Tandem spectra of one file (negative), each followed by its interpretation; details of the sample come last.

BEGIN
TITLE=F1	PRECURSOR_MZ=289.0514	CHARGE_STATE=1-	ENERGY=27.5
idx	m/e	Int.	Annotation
1	289.0513	100	C18H9O4- (precursor)
2	217.0659	43	C16H9O- loss of C2O3
3	245.0611	40	C17H9O2- loss of CO2
4	218.0694	3
5	246.0644	3
6	189.0706	2	C15H9- loss of C3O4
END
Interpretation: Likely formula C18H10O4 ([M-H]-, ion C18H9O4-).
Chance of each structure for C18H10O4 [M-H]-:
- 39% 2-(4-hydroxyphenyl)naphthalic anhydride, O=C1OC(=O)c2c(-c3ccc(O)cc3)ccc3cccc1c23
- 61% other

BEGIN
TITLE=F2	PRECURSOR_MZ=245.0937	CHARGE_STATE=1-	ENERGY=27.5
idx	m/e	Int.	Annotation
1	74.0236	100
2	245.0936	95	C13H13N2O3- (precursor)
3	203.0825	87	C11H11N2O2- loss of C2H2O
4	116.0346	30
5	116.0498	29
6	98.0238	24
7	58.0286	23
8	70.0288	15
9	201.1032	8	C12H13N2O- loss of CO2
10	159.0925	8	C10H11N2- loss of C3H2O3
11	142.0657	7	C10H8N-
12	204.0858	6
13	61.9871	5
14	72.0079	5
15	130.0656	5	C9H8N-
16	72.0443	4
17	59.0126	3
END
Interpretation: [M-H]- of N-Acetyltryptophan (C13H14N2O3); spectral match. CC(=O)NC(Cc1c[nH]c2ccccc12)C(=O)O. Belongs to Carboxylic acids and derivatives.

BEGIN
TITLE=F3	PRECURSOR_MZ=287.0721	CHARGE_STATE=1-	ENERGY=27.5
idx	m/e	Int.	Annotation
1	287.0720	100	C19H11O3- (precursor)
2	259.0768	27	C18H11O2- loss of CO
3	258.0688	3
4	260.0802	2
5	269.0611	2
6	241.0661	1
7	231.0815	1
8	285.0558	1
9	230.0736	1
END
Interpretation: Ion formula C19H11O3-; adduct and structure open.

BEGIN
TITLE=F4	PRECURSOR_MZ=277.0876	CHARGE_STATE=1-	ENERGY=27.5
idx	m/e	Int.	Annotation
1	277.0873	100	C18H13O3- (precursor)
2	221.0607	42	C15H9O2- loss of C3H4O
3	233.0972	25	C17H13O- loss of CO2
4	219.0814	20	C16H11O- loss of C2H2O2
5	259.0768	12	C18H11O2- loss of H2O
6	247.0767	8	C17H11O2- loss of CH2O
7	249.0923	7	C17H13O2- loss of CO
8	206.0735	7	C15H10O-•
9	218.0734	6	C16H10O-•
10	217.0657	5	C16H9O- loss of C2H4O2
11	197.0606	5	C13H9O2- loss of C5H4O
12	231.0814	5	C17H11O- loss of CH2O2
13	222.0658	5
14	194.0736	4
15	250.0643	3
16	198.0681	3
17	258.0689	2
18	275.0718	2
19	234.1006	2
20	230.0745	1
21	220.0850	1
22	170.0730	1
23	232.0870	1
24	249.0556	1
25	260.0808	1
END
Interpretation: Ion formula C18H13O3-; adduct and structure open.

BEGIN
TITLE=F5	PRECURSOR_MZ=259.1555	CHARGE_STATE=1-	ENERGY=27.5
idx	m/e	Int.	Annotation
1	209.1181	100	C12H17O3- loss of CH6O2
2	227.1290	14	C12H19O4- loss of CH4O
3	210.1216	6
4	83.0491	5
5	163.1120	5
6	84.0207	3
7	165.1283	3
END
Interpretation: Likely formula C13H24O5 ([M-H]-, ion C13H23O5-).

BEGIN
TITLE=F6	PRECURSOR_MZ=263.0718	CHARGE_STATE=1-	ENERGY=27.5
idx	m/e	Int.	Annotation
1	219.0815	100	C16H11O- loss of CO2
2	263.0718	33	C17H11O3- (precursor)
3	220.0848	7
END
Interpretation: Likely formula C17H12O3 ([M-H]-, ion C17H11O3-).

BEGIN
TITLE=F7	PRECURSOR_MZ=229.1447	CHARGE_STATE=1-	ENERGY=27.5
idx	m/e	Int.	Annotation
1	229.1446	100	C12H21O4- (precursor)
2	167.1436	28	C11H19O- loss of CH2O3
3	211.1339	25	C12H19O3- loss of H2O
4	168.1467	2
5	212.1372	2
6	165.1281	1	C11H17O- loss of CH2O2 + H2O
7	185.1537	1
8	139.1119	1
END
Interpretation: C12H22O4, seen as [M-H]-. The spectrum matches Dodecanedioic acid, O=C(O)CCCCCCCCCCC(=O)O (MSI level 2). In shorthand, FA 12:1;O2. The spectrum does not place double bonds or branches. Compound class: Lipids and lipid-like molecules / Fatty Acyls.

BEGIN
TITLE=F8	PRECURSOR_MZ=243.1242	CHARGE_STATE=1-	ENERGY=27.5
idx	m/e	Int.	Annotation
1	243.1240	100	C12H19O5- (precursor)
2	225.1134	61	C12H17O4- loss of H2O
3	199.1339	34	C11H19O3- loss of CO2
4	207.1027	27	C12H15O3- loss of 2 H2O
5	181.1231	16	C11H17O2- loss of CH2O3
6	99.0078	10
7	125.0963	5
8	59.0126	5
9	226.1169	5
10	163.1126	4	C11H15O- loss of CH4O4
11	97.0286	3
12	127.1121	3
13	197.1173	3
14	200.1361	3
15	183.1021	2
16	71.0127	2
17	208.1058	2
18	71.0491	2
19	139.1122	1
20	171.1023	1
21	182.1269	1
22	97.0648	1
END
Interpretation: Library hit: 4-Oxododecanedioic acid; C12H20O5; [M-H]-; O=C(O)CCCCCCCC(=O)CCC(=O)O. Shorthand FA 12:2;O3. (Organic acids and derivatives / Keto acids and derivatives).

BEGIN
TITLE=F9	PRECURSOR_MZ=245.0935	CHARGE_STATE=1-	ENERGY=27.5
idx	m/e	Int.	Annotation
1	245.0934	100	C13H13N2O3- (precursor)
2	74.0236	88
3	203.0825	79	C11H11N2O2- loss of C2H2O
4	116.0497	32
5	116.0346	29	C4H6NO3-
6	58.0286	21
7	98.0238	21
8	70.0287	17
9	204.0858	8
10	201.1019	7
11	142.0657	7	C10H8N-
12	159.0923	6	C10H11N2- loss of C3H2O3
13	72.0080	5
14	130.0657	5	C9H8N-
15	72.0444	3
16	186.0553	2
17	117.0534	2
END
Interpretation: Putatively N-Acetyltryptophan (C13H14N2O3, [M-H]-): CC(=O)NC(Cc1c[nH]c2ccccc12)C(=O)O. (Organic acids and derivatives / Carboxylic acids and derivatives).

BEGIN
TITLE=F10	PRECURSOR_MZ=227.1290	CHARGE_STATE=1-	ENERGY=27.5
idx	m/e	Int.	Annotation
1	183.1387	100	C11H19O2- loss of CO2
2	227.1290	24	C12H19O4- (precursor)
3	165.1280	20	C11H17O- loss of CH2O3
4	184.1423	8
5	209.1182	8	C12H17O3- loss of H2O
6	166.1314	2
END
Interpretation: Ion formula C12H19O4-; adduct and structure open. Class: Fatty Acyls.

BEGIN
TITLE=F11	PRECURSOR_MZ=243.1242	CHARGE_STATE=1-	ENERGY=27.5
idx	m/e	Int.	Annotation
1	243.1241	100	C12H19O5- (precursor)
2	225.1134	60	C12H17O4- loss of H2O
3	207.1026	25	C12H15O3- loss of 2 H2O
4	199.1341	16	C11H19O3- loss of CO2
5	181.1228	15
6	99.0078	13
7	215.1288	9
8	125.0965	5
9	61.9871	5
10	163.1125	5	C11H15O- loss of CH4O4
11	199.0972	4
12	59.0126	4
13	97.0285	4
14	226.1173	3
15	65.9975	2
16	71.0492	2
17	197.1190	2	C11H17O3- loss of CH2O2
18	155.1429	2
19	81.0449	2
20	121.0403	2
21	111.0078	2
22	171.1019	2
23	174.0683	2
24	182.1270	2
25	157.0515	1
26	185.8409	1
27	65.0131	1
28	149.1894	1
END
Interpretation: 4-Oxododecanedioic acid, C12H20O5, [M-H]-, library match (level 2). SMILES O=C(O)CCCCCCCC(=O)CCC(=O)O. Belongs to Keto acids and derivatives.

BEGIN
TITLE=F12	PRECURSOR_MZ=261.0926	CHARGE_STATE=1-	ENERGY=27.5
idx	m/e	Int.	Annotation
1	261.0925	100	C18H13O2- (precursor)
2	217.1022	99	C17H13- loss of CO2
3	233.0973	31	C17H13O- loss of CO
4	247.0765	11	C17H11O2- loss of CH2
5	215.0866	11	C17H11- loss of CH2O2
6	249.0923	9
7	203.0864	9	C16H11- loss of C2H2O2
8	218.1056	9
9	259.0770	6
10	115.0545	4
11	231.0818	3
12	234.1007	3
13	60.9918	2
14	205.1020	2
END
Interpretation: Ion formula C18H13O2-; adduct and structure open.

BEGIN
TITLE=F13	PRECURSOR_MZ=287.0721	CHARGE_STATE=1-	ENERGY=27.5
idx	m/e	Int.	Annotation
1	287.0720	100	C19H11O3- (precursor)
2	259.0768	44	C18H11O2- loss of CO
3	215.0866	4	C17H11- loss of C2O3
4	260.0800	3
5	269.0611	3
6	241.0661	2
7	231.0820	1
8	243.0823	1
END
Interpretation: Ion formula C19H11O3-; adduct and structure open.

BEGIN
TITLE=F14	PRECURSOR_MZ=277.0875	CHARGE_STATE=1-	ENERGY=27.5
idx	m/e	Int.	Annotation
1	219.0815	100	C16H11O- loss of C2H2O2
2	277.0875	60	C18H13O3- (precursor)
3	233.0610	8	C16H9O2- loss of C2H4O
4	217.0656	7	C16H9O- loss of C2H4O2
5	220.0846	6
6	221.0609	4	C15H9O2- loss of C3H4O
7	233.0966	3
8	59.0127	3
9	249.0559	3
10	222.0691	3
11	206.0732	2
END
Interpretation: Ion formula C18H13O3-; adduct and structure open. Class: Naphthalenes.

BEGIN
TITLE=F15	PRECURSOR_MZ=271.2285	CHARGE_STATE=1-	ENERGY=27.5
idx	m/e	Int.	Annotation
1	271.2284	100	C16H31O3- (precursor)
2	225.2224	64	C15H29O- loss of CH2O2
3	226.2255	5
4	223.2069	4	C15H27O- loss of CH4O2
5	151.0030	1
6	253.2173	1
END
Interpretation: Ion formula C16H31O3-; adduct and structure open. Class: Fatty Acyls.

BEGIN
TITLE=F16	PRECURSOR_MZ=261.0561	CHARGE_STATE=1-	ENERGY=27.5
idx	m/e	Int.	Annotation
1	261.0561	100	C17H9O3- (precursor)
2	233.0608	8	C16H9O2- loss of CO
3	232.0530	6
4	205.0656	3	C15H9O- loss of C2O2
5	204.0576	2	C15H8O-•
6	59.0126	1
7	125.0965	1
8	234.0646	1
9	187.0979	1
10	189.0706	1	C15H9- loss of C2O3
END
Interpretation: Likely formula C17H10O3 ([M-H]-, ion C17H9O3-).
Chance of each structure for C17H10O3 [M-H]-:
- 11% 3,9-dihydroxybenzo[b]phenalen-7-one, O=C1c2cc(O)ccc2-c2ccc(O)c3cccc1c23
- 9% Oc1ccc2ccc3c4c(cc5ccc1c2c53)OCO4 (in silico)
- 8% 5,9-dihydroxybenzo[c]fluoren-7-one, O=C1c2cc(O)ccc2-c2c1cc(O)c1ccccc21
- 72% other

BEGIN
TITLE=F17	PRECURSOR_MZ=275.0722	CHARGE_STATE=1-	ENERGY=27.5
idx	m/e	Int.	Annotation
1	275.0719	100	C18H11O3- (precursor)
2	231.0814	65	C17H11O- loss of CO2
3	230.0737	46	C17H10O-•
4	219.0815	5	C16H11O- loss of C2O2
5	232.0852	5
6	203.0863	4	C16H11- loss of C2O3
7	59.0127	3
8	134.0365	3
END
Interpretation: Ion formula C18H11O3-; adduct and structure open.

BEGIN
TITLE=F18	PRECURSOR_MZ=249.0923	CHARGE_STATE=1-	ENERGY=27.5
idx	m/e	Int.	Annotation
1	249.0923	100	C17H13O2- (precursor)
2	219.0814	18	C16H11O- loss of CH2O
3	230.0737	11	C17H10O-•
4	231.0812	11	C17H11O- loss of H2O
5	232.0886	5
6	220.0848	2
7	247.0765	2
8	203.0863	1	C16H11- loss of CH2O2
9	70.0744	1
10	221.0967	1
11	233.0927	1
END
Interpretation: Ion formula C17H13O2-; adduct and structure open. Class: Naphthalenes.

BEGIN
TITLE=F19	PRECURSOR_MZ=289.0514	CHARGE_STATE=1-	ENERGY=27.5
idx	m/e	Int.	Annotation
1	289.0513	100	C18H9O4- (precursor)
2	217.0659	33	C16H9O- loss of C2O3
3	245.0612	26	C17H9O2- loss of CO2
4	261.0566	3	C17H9O3- loss of CO
5	233.0609	3	C16H9O2- loss of C2O2
6	189.0704	2	C15H9- loss of C3O4
7	246.0636	2
8	59.0127	2
9	218.0695	2
10	205.0651	1
11	232.0533	1
END
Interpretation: Likely formula C18H10O4 ([M-H]-, ion C18H9O4-).
Chance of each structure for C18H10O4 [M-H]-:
- 39% 2-(4-hydroxyphenyl)naphthalic anhydride, O=C1OC(=O)c2c(-c3ccc(O)cc3)ccc3cccc1c23
- 61% other

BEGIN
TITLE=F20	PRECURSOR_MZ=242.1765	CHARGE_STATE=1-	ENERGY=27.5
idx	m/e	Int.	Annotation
1	242.1764	100	C13H24NO3- (precursor)
2	225.1496	30	C13H21O3- loss of NH3
3	181.1594	28	C12H21O- loss of CH3NO2
4	224.1656	6	C13H22NO2- loss of H2O
5	182.1630	3
6	226.1530	3
7	198.1862	1	C12H24NO- loss of CO2
8	61.9871	1
END
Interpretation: Likely formula C13H25NO3 ([M-H]-, ion C13H24NO3-). Class: Fatty Acyls.
Chance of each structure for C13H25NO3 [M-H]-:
- 17% 13-amino-13-oxotridecanoic acid, NC(=O)CCCCCCCCCCCC(=O)O (in silico)
- 83% other

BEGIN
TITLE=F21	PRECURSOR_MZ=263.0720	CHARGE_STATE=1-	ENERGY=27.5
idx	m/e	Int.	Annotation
1	219.0815	100	C16H11O- loss of CO2
2	263.0718	91	C17H11O3- (precursor)
3	220.0848	9
4	93.0336	4
5	191.0862	3
6	59.0127	2
END
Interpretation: Likely formula C17H12O3 ([M-H]-, ion C17H11O3-).

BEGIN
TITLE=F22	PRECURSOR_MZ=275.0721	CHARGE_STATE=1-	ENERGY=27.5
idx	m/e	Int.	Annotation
1	275.0719	100	C18H11O3- (precursor)
2	247.0765	26	C17H11O2- loss of CO
3	258.0690	22	C18H10O2-•
4	219.0813	9	C16H11O- loss of C2O2
5	230.0739	8	C17H10O-•
6	261.0562	8	C17H9O3- loss of CH2
7	231.0816	5	C17H11O- loss of CO2
8	229.0663	3	C17H9O- loss of CH2O2
9	233.0612	3	C16H9O2- loss of C2H2O
10	248.0802	2
11	259.0715	2
12	59.0125	1
13	232.0525	1
14	245.0616	1	C17H9O2- loss of CH2O
15	232.0871	1
16	257.0602	1
17	93.0337	1
18	228.0574	1
19	201.0704	1
20	260.0486	1
21	273.0567	1
END
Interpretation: Ion formula C18H11O3-; adduct and structure open.

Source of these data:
Organism listed for the study: Musa balbisiana
MS platform: Q Exactive
Title: Reference metabolome of Musa balbisiana, several tissues, redundant spectra removed
